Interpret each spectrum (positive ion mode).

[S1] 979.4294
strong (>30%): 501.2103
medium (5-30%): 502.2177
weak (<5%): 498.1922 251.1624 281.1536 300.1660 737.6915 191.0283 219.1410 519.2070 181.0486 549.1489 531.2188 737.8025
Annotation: Ion formula C50H68NaO18+; adduct and structure open. Another ion of the same compound would help confirm this. Confidence 0.90. Retention time: 241 s.

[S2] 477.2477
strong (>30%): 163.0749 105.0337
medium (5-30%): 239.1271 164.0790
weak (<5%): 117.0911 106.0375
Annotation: Ion formula C26H37O8+; adduct and structure open. Confidence 0.99. Retention time: 296 s.
Assigned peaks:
- 105.0337 C7H5O+
- 117.0911 C6H13O2+
- 163.0749 C10H11O2+
- 239.1271 C13H19O4+
Possible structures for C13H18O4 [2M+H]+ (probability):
- 1-(2-hydroxypropoxy)propan-2-yl benzoate, CC(O)COCC(C)OC(=O)c1ccccc1: 30%
- 3-(3-hydroxypropoxy)propyl benzoate, O=C(OCCCOCCCO)c1ccccc1: 12%
- 1-(1-hydroxypropan-2-yloxy)propan-2-yl benzoate, CC(CO)OCC(C)OC(=O)c1ccccc1: 8%
- 2-(2-hydroxypropoxy)propyl benzoate, CC(O)COC(C)COC(=O)c1ccccc1: 7%
- not listed: 43%

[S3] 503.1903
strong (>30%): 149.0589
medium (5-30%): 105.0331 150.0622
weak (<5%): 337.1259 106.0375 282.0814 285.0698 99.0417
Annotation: C26H31O10+; most likely C26H30O10 as [M+H]+. No structure assigned. Confidence 0.96. Retention time: 393 s.
Assigned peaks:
- 105.0331 C7H5O+
- 149.0589 C9H9O2+
Possible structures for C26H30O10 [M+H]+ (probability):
- O=C(CCC(=O)OCCOCCOC(=O)c1ccccc1)OCCOCCOC(=O)c1ccccc1 (in silico): 22%
- not listed: 78%

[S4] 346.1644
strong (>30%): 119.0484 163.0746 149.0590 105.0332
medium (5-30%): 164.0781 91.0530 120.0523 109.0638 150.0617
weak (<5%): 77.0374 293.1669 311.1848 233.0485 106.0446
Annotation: C19H24NO5+; most likely C19H20O5 as [M+NH4]+. No structure assigned. Confidence 0.96. Retention time: 403 s.
Assigned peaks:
- 77.0374 C6H5+
- 91.0530 C7H7+
- 105.0332 C7H5O+
- 109.0638 C7H9O+
- 119.0484 C8H7O+
- 149.0590 C9H9O2+ (C10H15NO3 lost)
- 163.0746 C10H11O2+ (C9H13NO3 lost)
Possible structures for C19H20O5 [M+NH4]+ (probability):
- 2-(2-benzoyloxyethoxy)ethyl 4-methylbenzoate, Cc1ccc(C(=O)OCCOCCOC(=O)c2ccccc2)cc1: 39%
- Cc1cccc(C(=O)OCCOCCOC(=O)c2ccccc2)c1 (in silico): 4%
- not listed: 57%

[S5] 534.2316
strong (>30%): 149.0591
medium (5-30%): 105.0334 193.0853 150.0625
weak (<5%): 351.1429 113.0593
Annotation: C27H36NO10+; most likely C27H32O10 as [M+NH4]+. No structure assigned. Confidence 0.96. Retention time: 407 s.
Assigned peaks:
- 105.0334 C7H5O+
- 149.0591 C9H9O2+
- 193.0853 C11H13O3+
- 351.1429 C18H23O7+ (C9H13NO3 lost)
Possible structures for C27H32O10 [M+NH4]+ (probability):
- O=C(CCCC(=O)OCCOCCOC(=O)c1ccccc1)OCCOCCOC(=O)c1ccccc1 (in silico): 20%
- not listed: 80%

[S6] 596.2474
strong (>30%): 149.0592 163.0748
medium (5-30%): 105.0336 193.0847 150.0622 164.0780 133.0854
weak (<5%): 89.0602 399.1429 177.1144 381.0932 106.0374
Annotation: C32H38NO10+; most likely C32H34O10 as [M+NH4]+. No structure assigned. Confidence 0.90. Retention time: 453 s.
Assigned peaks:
- 105.0336 C7H5O+
- 133.0854 C6H13O3+
- 149.0592 C9H9O2+
- 163.0748 C10H11O2+
- 193.0847 C11H13O3+

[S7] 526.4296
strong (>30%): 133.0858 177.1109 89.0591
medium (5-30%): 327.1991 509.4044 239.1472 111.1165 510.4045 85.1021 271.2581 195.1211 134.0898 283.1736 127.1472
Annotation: C27H60NO8+; most likely C27H56O8 as [M+NH4]+. No structure assigned. Confidence 0.92. Retention time: 454 s.
Assigned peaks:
- 111.1165 C8H15+
- 127.1472 C9H19+
- 195.1211 C8H19O5+
- 239.1472 C10H23O6+
- 283.1736 C12H27O7+
- 327.1991 C14H31O8+ (C13H29N lost)
- 509.4044 C27H57O8+ (NH3 lost)
Possible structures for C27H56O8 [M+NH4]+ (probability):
- CCCCCCCCCCCCCOCCOCCOCCOCCOCCOCCOCCO: 17%
- CCCCCCCCCCCC(C)OCCOCCOCCOCCOCCOCCOCCO (in silico): 9%
- not listed: 74%

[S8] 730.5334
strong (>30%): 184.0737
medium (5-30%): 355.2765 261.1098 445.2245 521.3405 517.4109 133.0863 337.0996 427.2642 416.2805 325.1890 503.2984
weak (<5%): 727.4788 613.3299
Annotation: Level 3: PC 32:2 | C40H76NO8P | [M+H]+. Retention time: 489 s.
Assigned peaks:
- 184.0737 C5H15NO4P+
- 261.1098 C8H22O7P+

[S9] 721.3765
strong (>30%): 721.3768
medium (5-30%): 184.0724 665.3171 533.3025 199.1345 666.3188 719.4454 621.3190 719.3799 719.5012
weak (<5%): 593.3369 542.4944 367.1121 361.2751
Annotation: Unknown. Retention time: 543 s.

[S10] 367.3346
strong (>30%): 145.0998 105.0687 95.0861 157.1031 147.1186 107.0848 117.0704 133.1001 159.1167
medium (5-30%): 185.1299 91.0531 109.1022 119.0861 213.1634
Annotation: Ion formula C27H43+; adduct and structure open. Confidence 0.98. Retention time: 559 s.
Assigned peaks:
- 91.0531 C7H7+
- 95.0861 C7H11+
- 105.0687 C8H9+
- 107.0848 C8H11+
- 117.0704 C9H9+
- 119.0861 C9H11+
- 133.1001 C10H13+
- 145.0998 C11H13+
- 159.1167 C12H15+
- 213.1634 C16H21+ (C11H22 lost)
Possible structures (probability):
- 7alpha-Hydroxycholesterol, CC(C)CCCC(C)C1CCC2C3C(O)C=C4CC(O)CCC4(C)C3CCC12C as [M+H-2H2O]+: 9%
- CC(C)CCCC(C)C1CCC2C3C=CC4=CC=CCC4(C)C3CCC12C as [M+H]+: 4%
- not listed: 87%

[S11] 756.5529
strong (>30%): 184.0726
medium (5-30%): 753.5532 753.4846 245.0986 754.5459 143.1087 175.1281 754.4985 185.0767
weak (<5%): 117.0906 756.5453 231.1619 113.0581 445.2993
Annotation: PC 34:3, C42H78NO8P, [M+H]+; phosphatidylcholine by its class-specific fragments. Retention time: 560 s.
Assigned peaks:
- 117.0906 C6H13O2+
- 184.0726 C5H15NO4P+
- 756.5453 C42H79NO8P+ precursor

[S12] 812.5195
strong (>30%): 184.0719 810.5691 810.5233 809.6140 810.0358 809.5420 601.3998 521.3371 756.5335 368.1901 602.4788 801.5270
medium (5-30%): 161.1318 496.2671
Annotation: Level 4: C47H75NO8P+. Retention time: 566 s.
Assigned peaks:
- 161.1318 C12H17+
- 184.0719 C5H15NO4P+
- 521.3371 C30H50O5P+
- 601.3998 C36H58O5P+
- 602.4788 C37H64NO5+
- 756.5335 C45H75NO6P+ (C2O2 lost)

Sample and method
Organism or sample type: Homo sapiens
Acquired on: maXis
Study design: Swab samples from pediatric cystic fibrosis patients were profiled by LC-MS/MS for metabolomics.
Method: maXis LC-MS/MS
Clinical group: pediatric cystic fibrosis
Title: Pediatric CF samples
Accession: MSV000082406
